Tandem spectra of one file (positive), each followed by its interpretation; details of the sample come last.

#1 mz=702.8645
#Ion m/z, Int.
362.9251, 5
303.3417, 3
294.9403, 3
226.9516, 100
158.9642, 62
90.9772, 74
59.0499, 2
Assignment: No annotation. RT = 429 s

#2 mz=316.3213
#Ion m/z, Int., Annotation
316.3210, 100, C19H42NO2+ (precursor)
303.3152, 6, 
298.3068, 4, 
116.0209, 3, 
113.9692, 4, 
106.0868, 32, 
88.0763, 20, 
85.1015, 6, C6H13+
80.9483, 9, 
73.0286, 4, C3H5O2+
71.0859, 5, C5H11+
70.0657, 10, 
57.0707, 15, C4H9+
Assignment: The ion is C19H42NO2+. Estimated probability 1.00. RT = 430 s

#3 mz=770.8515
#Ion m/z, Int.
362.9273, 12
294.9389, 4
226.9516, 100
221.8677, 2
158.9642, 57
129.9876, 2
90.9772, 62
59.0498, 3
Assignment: No annotation. RT = 431 s

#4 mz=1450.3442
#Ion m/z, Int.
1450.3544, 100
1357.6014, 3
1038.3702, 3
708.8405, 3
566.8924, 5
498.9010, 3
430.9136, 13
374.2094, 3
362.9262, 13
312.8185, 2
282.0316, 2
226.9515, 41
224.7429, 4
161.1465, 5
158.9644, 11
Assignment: Not annotated. RT = 440 s

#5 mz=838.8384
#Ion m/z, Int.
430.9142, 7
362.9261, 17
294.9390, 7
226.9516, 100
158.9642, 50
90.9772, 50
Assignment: Unknown. RT = 441 s

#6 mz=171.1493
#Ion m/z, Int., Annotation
171.1492, 100, C9H19N2O+ (precursor)
89.0715, 99, C3H9N2O+ (loss of C6H10)
83.0862, 27, C6H11+ (loss of C3H8N2O)
72.0451, 89, C3H6NO+ (loss of C6H13N)
62.9824, 11, 
55.0550, 14, C4H7+
Assignment: Likely formula C9H18N2O ([M+H]+, ion C9H19N2O+). Estimated probability 0.90. RT = 446 s.
Possible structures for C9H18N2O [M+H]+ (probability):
- 3-Cyclohexyl-1,1-dimethylurea, CN(C)C(=O)NC1CCCCC1, p=14%
- none of these, p=86%

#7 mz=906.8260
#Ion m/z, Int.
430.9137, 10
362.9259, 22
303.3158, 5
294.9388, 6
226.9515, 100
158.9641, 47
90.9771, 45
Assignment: No annotation. RT = 451 s

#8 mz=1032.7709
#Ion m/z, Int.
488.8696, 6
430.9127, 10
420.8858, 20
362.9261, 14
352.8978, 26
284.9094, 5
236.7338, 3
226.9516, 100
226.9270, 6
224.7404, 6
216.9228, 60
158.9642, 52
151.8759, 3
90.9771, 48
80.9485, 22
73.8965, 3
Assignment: Not annotated. RT = 452 s

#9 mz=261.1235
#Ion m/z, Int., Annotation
261.1241, 41, C14H17N2O3+ (precursor)
233.1282, 5, C13H17N2O2+ (loss of CO)
215.1181, 3, 
188.1071, 3, C12H14NO+ (loss of C2H3NO2)
187.1227, 2, 
155.0816, 16, C7H11N2O2+ (*C1N=C(O)C2CCCN2C1=O)
154.0735, 7, 
147.0442, 5, C9H7O2+
136.0758, 100, C8H10NO+ tyrosine immonium
120.0811, 11, 
119.0496, 2, C8H7O+
113.0716, 5, C5H9N2O+
107.0495, 27, C7H7O+ hydroxybenzyl
98.0605, 27, C5H8NO+
91.0548, 3, 
86.0971, 2, 
84.9604, 5, 
70.0658, 83, C4H8N+ pyrrolinium (proline/pyrrolidine immonium)
Assignment: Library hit: cyclo(tyrosyl-prolyl); C14H16N2O3; [M+H]+; C1CCC2C(O)=NC(Cc3ccc(O)cc3)C(=O)N12. RT = 457 s

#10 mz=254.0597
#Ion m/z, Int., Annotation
254.0591, 19, C10H12N3O3S+ (precursor)
220.8831, 6, 
191.0080, 4, 
188.0812, 14, 
160.0867, 11, C9H10N3+ (loss of CH2O3S)
156.0115, 100, C6H6NO2S+ (loss of C4H6N2O)
148.0867, 4, 
147.0795, 10, 
132.9780, 4, 
110.0600, 5, C6H8NO+
108.0449, 51, C6H6NO+
99.0556, 19, C4H7N2O+
93.0579, 18, C6H7N+•
92.0502, 21, C6H6N+
68.0500, 11, C4H6N+
51.0365, 4, 
Assignment: Likely formula C10H11N3O3S ([M+H]+, ion C10H12N3O3S+). Estimated probability 1.00. RT = 459 s

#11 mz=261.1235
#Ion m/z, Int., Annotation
261.1236, 43, C14H17N2O3+ (precursor)
233.1286, 6, C13H17N2O2+ (loss of CO)
220.1867, 2, 
215.1181, 4, 
188.1068, 2, C12H14NO+ (loss of C2H3NO2)
155.0815, 16, C7H11N2O2+ (*C1N=C(O)C2CCCN2C1=O)
154.0741, 7, 
147.0441, 5, C9H7O2+
136.0758, 100, C8H10NO+ tyrosine immonium
120.0811, 13, 
119.0493, 4, C8H7O+
113.0715, 4, C5H9N2O+
107.0495, 30, C7H7O+ hydroxybenzyl
98.0606, 30, C5H8NO+
91.0548, 3, 
86.0970, 3, 
70.0658, 85, C4H8N+ pyrrolinium (proline/pyrrolidine immonium)
Assignment: [M+H]+, C14H16N2O3, O=C1C(Cc2ccc(O)cc2)N=C(O)C2CCCN12, cyclo(tyrosyl-prolyl) [level 2]. RT = 462 s

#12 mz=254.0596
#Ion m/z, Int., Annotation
254.0609, 17, C10H12N3O3S+ (precursor)
248.9118, 3, 
188.0815, 8, C10H10N3O+ (loss of H2O2S)
160.0866, 16, C9H10N3+ (loss of CH2O3S)
156.0115, 100, C6H6NO2S+ (loss of C4H6N2O)
148.0867, 4, C8H10N3+
147.0795, 11, C8H9N3+•
110.0607, 5, C6H8NO+
108.0448, 50, C6H6NO+
107.0600, 4, 
99.0559, 21, C4H7N2O+
96.0446, 4, 
93.0577, 14, C6H7N+•
92.0499, 21, C6H6N+
84.9602, 6, 
68.0503, 5, C4H6N+
Assignment: Likely formula C10H11N3O3S ([M+H]+, ion C10H12N3O3S+). Estimated probability 1.00. RT = 464 s

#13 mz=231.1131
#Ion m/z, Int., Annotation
231.1131, 32, C13H15N2O2+ (precursor)
207.9818, 16, 
203.1178, 64, C12H15N2O+ (loss of CO)
192.9096, 5, 
189.9731, 5, 
186.0912, 6, C12H12NO+ (loss of CH3NO)
125.0708, 11, C6H9N2O+
118.0650, 4, C8H8N+
114.0550, 12, C5H8NO2+
113.0713, 100, C5H9N2O+
91.0548, 48, C7H7+
86.0606, 8, C4H8NO+
85.0766, 7, C4H9N2+
68.0498, 6, C4H6N+
63.0764, 4, 
Assignment: The ion is C13H15N2O2+. Estimated probability 0.99. RT = 465 s

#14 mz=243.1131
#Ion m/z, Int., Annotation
243.1127, 55, C14H15N2O2+ (precursor)
215.1182, 48, C13H15N2O+ (loss of CO)
197.1080, 4, 
187.1231, 39, C12H15N2+ (loss of C2O2)
186.0907, 2, 
170.0965, 9, C12H12N+ (loss of C2H3NO2)
160.1122, 20, C11H14N+ (loss of C3HNO2)
152.0582, 100, C7H8N2O2+•
151.0505, 15, C7H7N2O2+ (loss of C7H8)
131.0492, 4, C9H7O+
120.0805, 3, 
118.0652, 2, 
114.0555, 3, 
91.0548, 5, C7H7+
74.0969, 5, 
70.0659, 17, C4H8N+
68.0501, 4, C4H6N+
Assignment: The ion is C14H15N2O2+. Estimated probability 1.00. RT = 466 s

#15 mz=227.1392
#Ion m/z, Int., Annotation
227.1393, 34, C11H19N2O3+ (precursor)
221.9410, 7, 
209.1652, 4, 
209.1292, 3, 
199.1803, 4, 
197.1831, 2, 
182.1541, 6, 
181.1329, 10, 
154.1589, 6, 
153.1387, 3, 
141.0665, 3, 
125.0712, 4, C6H9N2O+
114.0916, 11, C6H12NO+
114.0556, 14, C5H8NO2+
100.1125, 34, C6H14N+
97.0659, 3, 
96.0810, 3, 
86.0970, 100, C5H12N+
86.0606, 14, C4H8NO+
72.0452, 4, 
70.0658, 7, C4H8N+
69.0705, 2, 
66.0137, 2, 
57.0706, 3, 
Assignment: Likely formula C11H18N2O3 ([M+H]+, ion C11H19N2O3+). Estimated probability 0.82. RT = 467 s.
Possible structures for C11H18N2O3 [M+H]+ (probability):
- cyclo(L-Leu-L-4-Hyp), CC(C)CC1NC(=O)C2CC(O)CN2C1=O, p=15%
- CC(C)CC1NC(=O)C2C(O)CCN2C1=O, p=11%
- CCC(C)C1NC(=O)C2CC(O)CN2C1=O, p=6%
- CCC(C)C1NC(=O)C2C(O)CCN2C1=O, p=4%
- CC(C)CC1N=C(O)C2CCC(O)N2C1=O, p=3%
- none of these, p=61%

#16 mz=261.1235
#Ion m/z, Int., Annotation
261.1237, 43, C14H17N2O3+ (precursor)
233.1285, 7, C13H17N2O2+ (loss of CO)
217.7746, 3, 
215.1182, 3, 
188.1076, 3, C12H14NO+ (loss of C2H3NO2)
187.1231, 2, 
155.0817, 18, C7H11N2O2+ (*C1N=C(O)C2CCCN2C1=O)
154.0738, 8, 
147.0440, 5, C9H7O2+
136.0759, 100, C8H10NO+ tyrosine immonium
120.0811, 12, 
119.0498, 4, C8H7O+
113.0714, 5, C5H9N2O+
107.0496, 32, C7H7O+ hydroxybenzyl
98.0606, 26, C5H8NO+
70.0658, 89, C4H8N+ pyrrolinium (proline/pyrrolidine immonium)
Assignment: [M+H]+, C14H16N2O3, O=C1C(Cc2ccc(O)cc2)N=C(O)C2CCCN12, cyclo(tyrosyl-prolyl) [level 2]. RT = 468 s

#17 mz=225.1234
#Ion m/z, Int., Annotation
225.1211, 13, 
215.1477, 6, 
214.9162, 7, 
205.1688, 5, 
201.9728, 6, 
201.1122, 6, 
197.1289, 59, C10H17N2O2+ (loss of CO)
196.9051, 8, 
181.1488, 5, 
181.1337, 31, C10H17N2O+ (loss of CO2)
179.1186, 7, C10H15N2O+ (loss of CH2O2)
178.9563, 10, 
169.1341, 32, C9H17N2O+ (loss of C2O2)
164.1060, 7, 
156.9762, 13, 
156.8466, 6, 
141.1020, 23, C7H13N2O+ (loss of C4H4O2)
141.0662, 27, C6H9N2O2+ (loss of C5H8O)
129.0664, 18, C5H9N2O2+ (loss of C6H8O)
124.0755, 6, C7H10NO+
113.0712, 7, C5H9N2O+
98.0969, 11, C6H12N+
97.0654, 40, C6H9O+
96.0813, 30, C6H10N+
86.0969, 21, C5H12N+
86.0606, 100, C4H8NO+
84.0813, 16, C5H10N+
84.0449, 6, C4H6NO+
70.0658, 10, C4H8N+
69.0704, 13, C5H9+
60.0828, 5, 
57.0707, 6, C4H9+
Assignment: The ion is C11H17N2O3+. Estimated probability 1.00. RT = 469 s

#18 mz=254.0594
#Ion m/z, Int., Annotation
254.0591, 21, C10H12N3O3S+ (precursor)
234.7522, 3, 
188.0825, 10, C10H10N3O+ (loss of H2O2S)
160.0877, 7, C9H10N3+ (loss of CH2O3S)
156.0115, 100, C6H6NO2S+ (loss of C4H6N2O)
148.0879, 4, C8H10N3+
147.0792, 12, C8H9N3+•
146.0714, 4, C8H8N3+
108.0449, 45, C6H6NO+
107.0611, 5, C6H7N2+
99.0560, 17, C4H7N2O+
93.0577, 23, C6H7N+•
92.0501, 22, C6H6N+
68.0502, 6, C4H6N+
Assignment: Likely formula C10H11N3O3S ([M+H]+, ion C10H12N3O3S+). Estimated probability 1.00. RT = 469 s

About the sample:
Source: Bacillus subtilis
Study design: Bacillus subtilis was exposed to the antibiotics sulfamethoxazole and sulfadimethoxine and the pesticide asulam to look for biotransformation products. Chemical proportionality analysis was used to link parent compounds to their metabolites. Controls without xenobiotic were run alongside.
Treatment: sulfadimethoxine
Dataset: ChemProp2-Xenobiotic Metabolism
Tags: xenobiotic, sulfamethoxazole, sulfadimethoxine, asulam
